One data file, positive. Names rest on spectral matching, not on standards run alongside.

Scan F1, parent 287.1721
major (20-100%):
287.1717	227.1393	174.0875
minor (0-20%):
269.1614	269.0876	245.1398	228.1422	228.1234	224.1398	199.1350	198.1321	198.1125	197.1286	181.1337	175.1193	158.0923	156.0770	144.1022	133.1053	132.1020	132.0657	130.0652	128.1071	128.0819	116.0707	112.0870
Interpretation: Likely formula C12H22N4O4 ([M+H]+, ion C12H23N4O4+). Likely class: Carboxylic acids and derivatives. Confidence 0.98. Elutes at 127 s.
Annotated peaks: 112.0870 = C5H10N3+ | 116.0707 = C5H10NO2+ | 128.0819 = C5H10N3O+ | 128.1071 = C7H14NO+ | 130.0652 = C9H8N+ | 132.0657 = C5H10NO3+ | 132.1020 = C6H14NO2+ | 144.1022 = C7H14NO2+ | 156.0770 = C6H10N3O2+ | 158.0923 = C6H12N3O2+ | 174.0875 = C6H12N3O3+ | 175.1193 = C6H15N4O2+ | 181.1337 = C10H17N2O+ | 197.1286 = C10H17N2O2+ | 198.1125 = C10H16NO3+ | 224.1398 = C11H18N3O2+ | 227.1393 = C11H19N2O3+ | 228.1234 = C11H18NO4+ | 269.1614 = C12H21N4O3+ | 287.1717 = C12H23N4O4+ (precursor)

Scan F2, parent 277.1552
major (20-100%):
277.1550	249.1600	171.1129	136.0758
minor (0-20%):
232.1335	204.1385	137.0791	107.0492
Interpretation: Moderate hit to Cyclo(Tyr-Leu), c1(O)ccc(CC2NC(=O)C(CC(C)C)NC2=O)cc1; C15H20N2O3 as [M+H]+. The formula is firmer than the structure. Elutes at 131 s.
Annotated peaks: 107.0492 = C7H7O+ | 136.0758 = C8H10NO+ | 171.1129 = C8H15N2O2+ | 232.1335 = C14H18NO2+ | 249.1600 = C14H21N2O2+ | 277.1550 = C15H21N2O3+ (precursor)

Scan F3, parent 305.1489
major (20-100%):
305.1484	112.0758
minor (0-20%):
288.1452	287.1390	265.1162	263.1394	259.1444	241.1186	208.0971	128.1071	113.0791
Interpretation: Likely formula C16H20N2O4 ([M+H]+, ion C16H21N2O4+). Confidence 0.91. Elutes at 132 s.
Possible structures for C16H20N2O4 [M+H]+ (probability): CC(=O)N1CCCC1C(=O)NC(Cc1ccccc1)C(=O)O, p=0.11 | CC(=O)NC(Cc1ccccc1)C(=O)N1CCCC1C(=O)O, p=0.04 | none of these, p=0.85
Annotated peaks: 112.0758 = C6H10NO+ | 128.1071 = C7H14NO+ | 208.0971 = C11H14NO3+ | 241.1186 = C11H17N2O4+ | 259.1444 = C15H19N2O2+ | 263.1394 = C14H19N2O3+ | 287.1390 = C16H19N2O3+ | 305.1484 = C16H21N2O4+ (precursor)

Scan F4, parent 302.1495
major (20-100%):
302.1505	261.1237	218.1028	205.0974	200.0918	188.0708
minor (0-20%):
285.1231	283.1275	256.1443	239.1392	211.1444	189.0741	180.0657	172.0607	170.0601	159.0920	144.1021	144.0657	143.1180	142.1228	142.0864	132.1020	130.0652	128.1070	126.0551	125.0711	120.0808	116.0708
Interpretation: The ion is C16H20N3O3+. Likely class: Carboxylic acids and derivatives. Confidence 1.00. Elutes at 140 s.
Annotated peaks: 116.0708 = C5H10NO2+ | 120.0808 = C8H10N+ | 125.0711 = C6H9N2O+ | 126.0551 = C6H8NO2+ | 128.1070 = C7H14NO+ | 130.0652 = C9H8N+ | 132.1020 = C6H14NO2+ | 142.0864 = C7H12NO2+ | 142.1228 = C8H16NO+ | 143.1180 = C7H15N2O+ | 144.0657 = C6H10NO3+ | 144.1021 = C7H14NO2+ | 159.0920 = C10H11N2+ | 170.0601 = C11H8NO+ | 180.0657 = C9H10NO3+ | 188.0708 = C11H10NO2+ | 205.0974 = C11H13N2O2+ | 256.1443 = C15H18N3O+ | 261.1237 = C14H17N2O3+ | 285.1231 = C16H17N2O3+ | 302.1505 = C16H20N3O3+ (precursor)

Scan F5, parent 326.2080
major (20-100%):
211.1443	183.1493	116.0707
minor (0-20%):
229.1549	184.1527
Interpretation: Likely formula C16H27N3O4 ([M+H]+, ion C16H28N3O4+). Confidence 0.99. Elutes at 144 s.
Possible structures for C16H27N3O4 [M+H]+ (probability): Pro-Ile-Pro, CCC(C)C(NC(=O)C1CCCN1)C(=O)N1CCCC1C(=O)O, p=0.47 | Pro-Leu-Pro, CC(C)CC(NC(=O)C1CCCN1)C(=O)N1CCCC1C(=O)O, p=0.14 | none of these, p=0.39
Annotated peaks: 116.0707 = C5H10NO2+ | 183.1493 = C10H19N2O+ | 211.1443 = C11H19N2O2+ | 229.1549 = C11H21N2O3+

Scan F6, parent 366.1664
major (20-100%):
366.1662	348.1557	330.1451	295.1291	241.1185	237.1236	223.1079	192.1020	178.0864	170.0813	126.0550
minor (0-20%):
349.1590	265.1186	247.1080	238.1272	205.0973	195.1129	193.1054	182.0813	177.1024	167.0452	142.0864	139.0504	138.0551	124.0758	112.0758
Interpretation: Ion formula probably C17H24N3O6+. Likely class: Carboxylic acids and derivatives. Confidence 0.80. Elutes at 145 s.
Annotated peaks: 112.0758 = C6H10NO+ | 124.0758 = C7H10NO+ | 126.0550 = C6H8NO2+ | 138.0551 = C7H8NO2+ | 139.0504 = C6H7N2O2+ | 142.0864 = C7H12NO2+ | 167.0452 = C7H7N2O3+ | 170.0813 = C8H12NO3+ | 177.1024 = C10H13N2O+ | 178.0864 = C10H12NO2+ | 182.0813 = C9H12NO3+ | 192.1020 = C11H14NO2+ | 195.1129 = C10H15N2O2+ | 205.0973 = C11H13N2O2+ | 223.1079 = C11H15N2O3+ | 237.1236 = C12H17N2O3+ | 241.1185 = C11H17N2O4+ | 247.1080 = C13H15N2O3+ | 265.1186 = C13H17N2O4+ | 295.1291 = C14H19N2O5+ | 330.1451 = C17H20N3O4+ | 348.1557 = C17H22N3O5+ | 366.1662 = C17H24N3O6+ (precursor)

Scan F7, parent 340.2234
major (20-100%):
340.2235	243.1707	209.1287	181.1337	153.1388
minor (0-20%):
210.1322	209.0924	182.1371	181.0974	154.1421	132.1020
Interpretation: Likely formula C17H29N3O4 ([M+H]+, ion C17H30N3O4+). Confidence 0.98. Elutes at 146 s.
Annotated peaks: 132.1020 = C6H14NO2+ | 153.1388 = C9H17N2+ | 181.0974 = C9H13N2O2+ | 181.1337 = C10H17N2O+ | 209.0924 = C10H13N2O3+ | 209.1287 = C11H17N2O2+ | 243.1707 = C12H23N2O3+ | 340.2235 = C17H30N3O4+ (precursor)

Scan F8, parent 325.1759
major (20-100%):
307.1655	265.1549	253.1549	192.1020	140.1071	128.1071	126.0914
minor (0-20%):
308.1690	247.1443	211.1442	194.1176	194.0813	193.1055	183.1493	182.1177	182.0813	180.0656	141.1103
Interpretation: Ion formula probably C16H25N2O5+. Confidence 0.81. Elutes at 149 s.
Annotated peaks: 126.0914 = C7H12NO+ | 128.1071 = C7H14NO+ | 140.1071 = C8H14NO+ | 180.0656 = C9H10NO3+ | 182.0813 = C9H12NO3+ | 182.1177 = C10H16NO2+ | 183.1493 = C10H19N2O+ | 192.1020 = C11H14NO2+ | 194.0813 = C10H12NO3+ | 194.1176 = C11H16NO2+ | 211.1442 = C11H19N2O2+ | 247.1443 = C14H19N2O2+ | 253.1549 = C13H21N2O3+ | 265.1549 = C14H21N2O3+ | 307.1655 = C16H23N2O4+

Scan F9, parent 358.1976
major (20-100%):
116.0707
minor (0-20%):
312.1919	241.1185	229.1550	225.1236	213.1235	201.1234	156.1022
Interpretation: Likely formula C16H27N3O6 ([M+H]+, ion C16H28N3O6+). Confidence 1.00. Elutes at 151 s.
Annotated peaks: 116.0707 = C5H10NO2+ | 156.1022 = C8H14NO2+ | 201.1234 = C9H17N2O3+ | 213.1235 = C10H17N2O3+ | 225.1236 = C11H17N2O3+ | 229.1550 = C11H21N2O3+ | 241.1185 = C11H17N2O4+ | 312.1919 = C15H26N3O4+

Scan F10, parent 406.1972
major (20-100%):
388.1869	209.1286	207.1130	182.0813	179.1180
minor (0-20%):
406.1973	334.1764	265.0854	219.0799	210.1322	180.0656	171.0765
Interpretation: Ion formula probably C20H28N3O6+. Confidence 0.87. Elutes at 152 s.
Annotated peaks: 171.0765 = C7H11N2O3+ | 179.1180 = C10H15N2O+ | 180.0656 = C9H10NO3+ | 182.0813 = C9H12NO3+ | 207.1130 = C11H15N2O2+ | 209.1286 = C11H17N2O2+ | 219.0799 = C16H11O+ | 265.0854 = C17H13O3+ | 334.1764 = C17H24N3O4+ | 388.1869 = C20H26N3O5+ | 406.1973 = C20H28N3O6+ (precursor)

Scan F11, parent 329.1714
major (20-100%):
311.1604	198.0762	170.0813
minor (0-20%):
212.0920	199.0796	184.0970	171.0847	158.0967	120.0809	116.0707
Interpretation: Likely formula C15H24N2O6 ([M+H]+, ion C15H25N2O6+). Confidence 0.99. Elutes at 157 s.
Possible structures for C15H24N2O6 [M+H]+ (probability): CCC(C)C(NC(=O)C1CCCN1C(=O)CCC(=O)O)C(=O)O (in silico), p=0.14 | CC(C)CC(NC(=O)C1CCCN1C(=O)CCC(=O)O)C(=O)O (in silico), p=0.06 | none of these, p=0.80
Annotated peaks: 116.0707 = C5H10NO2+ | 120.0809 = C8H10N+ | 158.0967 = C11H12N+ | 170.0813 = C8H12NO3+ | 184.0970 = C9H14NO3+ | 198.0762 = C9H12NO4+ | 212.0920 = C10H14NO4+ | 311.1604 = C15H23N2O5+

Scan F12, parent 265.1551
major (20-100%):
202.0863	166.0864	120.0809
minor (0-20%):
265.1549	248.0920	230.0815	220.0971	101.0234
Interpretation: Likely formula C14H20N2O3 ([M+H]+, ion C14H21N2O3+). Confidence 0.98. Elutes at 160 s.
Possible structures for C14H20N2O3 [M+H]+ (probability): Valylphenylalanine, CC(C)C(N)C(=O)NC(Cc1ccccc1)C(=O)O, p=0.14 | 2-(5-aminopentanoylamino)-3-phenylpropanoic acid, NCCCCC(=O)NC(Cc1ccccc1)C(=O)O, p=0.04 | none of these, p=0.82
Annotated peaks: 101.0234 = C4H5O3+ | 120.0809 = C8H10N+ | 166.0864 = C9H12NO2+ | 202.0863 = C12H12NO2+ | 220.0971 = C12H14NO3+ | 265.1549 = C14H21N2O3+ (precursor)

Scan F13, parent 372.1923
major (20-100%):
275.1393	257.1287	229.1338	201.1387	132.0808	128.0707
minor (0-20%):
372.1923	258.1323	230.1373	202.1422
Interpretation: Likely formula C20H25N3O4 ([M+H]+, ion C20H26N3O4+). Confidence 0.98. Elutes at 164 s.
Annotated peaks: 128.0707 = C6H10NO2+ | 132.0808 = C9H10N+ | 201.1387 = C13H17N2+ | 229.1338 = C14H17N2O+ | 257.1287 = C15H17N2O2+ | 275.1393 = C15H19N2O3+ | 372.1923 = C20H26N3O4+ (precursor)

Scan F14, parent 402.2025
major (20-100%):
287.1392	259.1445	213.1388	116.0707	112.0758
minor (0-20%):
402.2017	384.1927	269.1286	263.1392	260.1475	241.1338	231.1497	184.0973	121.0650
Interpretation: Likely formula C21H27N3O5 ([M+H]+, ion C21H28N3O5+). Confidence 0.95. Elutes at 165 s.
Annotated peaks: 112.0758 = C6H10NO+ | 116.0707 = C5H10NO2+ | 121.0650 = C8H9O+ | 184.0973 = C9H14NO3+ | 213.1388 = C14H17N2+ | 231.1497 = C14H19N2O+ | 241.1338 = C15H17N2O+ | 259.1445 = C15H19N2O2+ | 263.1392 = C14H19N2O3+ | 269.1286 = C16H17N2O2+ | 287.1392 = C16H19N2O3+ | 384.1927 = C21H26N3O4+ | 402.2017 = C21H28N3O5+ (precursor)

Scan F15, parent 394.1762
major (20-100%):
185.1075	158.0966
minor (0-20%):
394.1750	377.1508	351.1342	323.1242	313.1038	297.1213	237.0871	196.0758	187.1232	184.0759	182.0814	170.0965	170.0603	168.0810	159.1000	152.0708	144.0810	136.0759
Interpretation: Likely formula C22H23N3O4 ([M+H]+, ion C22H24N3O4+). Confidence 0.97. Elutes at 166 s.
Possible structures for C22H23N3O4 [M+H]+ (probability): CC1NC(C(=O)NC(Cc2ccc(O)cc2)C(=O)O)Cc2c1[nH]c1ccccc21 (in silico), p=0.16 | none of these, p=0.84
Annotated peaks: 136.0759 = C8H10NO+ | 144.0810 = C10H10N+ | 152.0708 = C8H10NO2+ | 158.0966 = C11H12N+ | 168.0810 = C12H10N+ | 170.0603 = C11H8NO+ | 170.0965 = C12H12N+ | 182.0814 = C9H12NO3+ | 184.0759 = C12H10NO+ | 185.1075 = C12H13N2+ | 187.1232 = C12H15N2+ | 196.0758 = C13H10NO+ | 237.0871 = C11H13N2O4+ | 351.1342 = C20H19N2O4+ | 377.1508 = C22H21N2O4+ | 394.1750 = C22H24N3O4+ (precursor)

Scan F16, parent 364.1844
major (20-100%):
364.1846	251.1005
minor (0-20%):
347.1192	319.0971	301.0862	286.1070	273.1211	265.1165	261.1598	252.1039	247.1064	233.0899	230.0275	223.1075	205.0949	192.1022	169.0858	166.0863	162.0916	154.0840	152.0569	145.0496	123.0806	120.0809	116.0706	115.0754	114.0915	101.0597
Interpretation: Likely formula C16H27N3O5 ([M+Na]+, ion C16H27N3NaO5+). Confidence 0.96. Elutes at 167 s.
Annotated peaks: 101.0597 = C5H9O2+ | 114.0915 = C6H12NO+ | 115.0754 = C6H11O2+ | 116.0706 = C5H10NO2+ | 120.0809 = C8H10N+ | 123.0806 = C8H11O+ | 145.0496 = C6H9O4+ | 154.0840 = C6H13NNaO2+ | 162.0916 = C10H12NO+ | 166.0863 = C9H12NO2+ | 169.0858 = C9H13O3+ | 192.1022 = C11H14NO2+ | 205.0949 = C9H14N2NaO2+ | 223.1075 = C11H15N2O3+ | 233.0899 = C10H14N2NaO3+ | 247.1064 = C11H16N2NaO3+ | 251.1005 = C10H16N2NaO4+ | 261.1598 = C15H21N2O2+ | 265.1165 = C11H18N2NaO4+ | 273.1211 = C13H18N2NaO3+ | 364.1846 = C16H27N3NaO5+ (precursor)

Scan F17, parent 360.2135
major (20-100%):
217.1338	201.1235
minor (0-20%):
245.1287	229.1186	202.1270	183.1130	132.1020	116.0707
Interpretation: Likely formula C16H29N3O6 ([M+H]+, ion C16H30N3O6+). Confidence 0.99. Elutes at 169 s.
Annotated peaks: 116.0707 = C5H10NO2+ | 132.1020 = C6H14NO2+ | 183.1130 = C9H15N2O2+ | 201.1235 = C9H17N2O3+ | 217.1338 = C13H17N2O+ | 229.1186 = C10H17N2O4+ | 245.1287 = C14H17N2O2+

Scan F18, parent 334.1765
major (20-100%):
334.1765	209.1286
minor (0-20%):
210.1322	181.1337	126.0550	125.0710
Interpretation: Likely formula C17H23N3O4 ([M+H]+, ion C17H24N3O4+). Confidence 0.72. Elutes at 171 s.
Annotated peaks: 125.0710 = C6H9N2O+ | 126.0550 = C6H8NO2+ | 181.1337 = C10H17N2O+ | 209.1286 = C11H17N2O2+ | 334.1765 = C17H24N3O4+ (precursor)

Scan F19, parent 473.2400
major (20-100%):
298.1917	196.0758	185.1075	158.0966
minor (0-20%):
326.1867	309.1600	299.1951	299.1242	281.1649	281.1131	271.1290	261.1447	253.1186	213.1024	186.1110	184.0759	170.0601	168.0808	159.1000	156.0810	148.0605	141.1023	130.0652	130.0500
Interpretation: Likely formula C24H32N4O6 ([M+H]+, ion C24H33N4O6+). Confidence 0.98. Elutes at 179 s.
Annotated peaks: 130.0500 = C5H8NO3+ | 130.0652 = C9H8N+ | 141.1023 = C7H13N2O+ | 148.0605 = C5H10NO4+ | 156.0810 = C11H10N+ | 158.0966 = C11H12N+ | 168.0808 = C12H10N+ | 170.0601 = C11H8NO+ | 184.0759 = C12H10NO+ | 185.1075 = C12H13N2+ | 196.0758 = C13H10NO+ | 213.1024 = C13H13N2O+ | 253.1186 = C12H17N2O4+ | 261.1447 = C11H21N2O5+ | 271.1290 = C12H19N2O5+ | 281.1131 = C13H17N2O5+ | 281.1649 = C18H21N2O+ | 298.1917 = C18H24N3O+ | 299.1242 = C13H19N2O6+ | 309.1600 = C19H21N2O2+ | 326.1867 = C19H24N3O2+

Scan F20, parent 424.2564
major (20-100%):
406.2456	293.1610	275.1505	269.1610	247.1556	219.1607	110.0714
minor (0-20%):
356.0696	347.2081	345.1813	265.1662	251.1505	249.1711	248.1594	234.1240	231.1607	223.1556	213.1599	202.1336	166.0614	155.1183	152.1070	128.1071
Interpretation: Likely formula C20H33N5O5 ([M+H]+, ion C20H34N5O5+). Confidence 0.95. Elutes at 179 s.
Annotated peaks: 110.0714 = C5H8N3+ | 128.1071 = C7H14NO+ | 152.1070 = C9H14NO+ | 155.1183 = C8H15N2O+ | 166.0614 = C7H8N3O2+ | 202.1336 = C12H16N3+ | 213.1599 = C11H21N2O2+ | 219.1607 = C12H19N4+ | 223.1556 = C11H19N4O+ | 231.1607 = C13H19N4+ | 234.1240 = C12H16N3O2+ | 247.1556 = C13H19N4O+ | 249.1711 = C13H21N4O+ | 251.1505 = C12H19N4O2+ | 265.1662 = C13H21N4O2+ | 269.1610 = C12H21N4O3+ | 275.1505 = C14H19N4O2+ | 293.1610 = C14H21N4O3+ | 345.1813 = C19H25N2O4+ | 347.2081 = C18H27N4O3+ | 406.2456 = C20H32N5O4+

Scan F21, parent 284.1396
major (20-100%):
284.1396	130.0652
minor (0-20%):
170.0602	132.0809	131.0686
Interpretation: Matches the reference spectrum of cyclo(L-Trp-L-Pro). Formula C16H17N3O2, ion [M+H]+, structure O=C1NC(Cc2c[nH]c3ccccc23)C(=O)N2CCCC12. Elutes at 181 s.
Annotated peaks: 130.0652 = C9H8N+ indolylmethyl (quinolinium) | 132.0809 = C9H10N+ from *Cc1c[nH]c2ccccc12 | 170.0602 = C11H8NO+ | 284.1396 = C16H18N3O2+ (precursor)

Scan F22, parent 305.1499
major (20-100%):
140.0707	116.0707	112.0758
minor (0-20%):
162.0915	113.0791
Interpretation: Likely formula C16H20N2O4 ([M+H]+, ion C16H21N2O4+). Likely class: Carboxylic acids and derivatives. Confidence 0.96. Elutes at 190 s.
Possible structures for C16H20N2O4 [M+H]+ (probability): CC(=O)N1CCCC1C(=O)NC(Cc1ccccc1)C(=O)O, p=0.28 | CC(=O)NC(Cc1ccccc1)C(=O)N1CCCC1C(=O)O, p=0.06 | none of these, p=0.66
Annotated peaks: 112.0758 = C6H10NO+ | 116.0707 = C5H10NO2+ | 140.0707 = C7H10NO2+ | 162.0915 = C10H12NO+

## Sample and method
Sample origin: Herbiconiux sp. YR403
Instrument: Q Exactive
Method: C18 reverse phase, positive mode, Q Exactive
Medium: R2A
Material: culture supernatant
Strain: Herbiconiux sp. YR403
Extract: methanol-water (1:1)
Study: Populus trees 153 microbial isolates
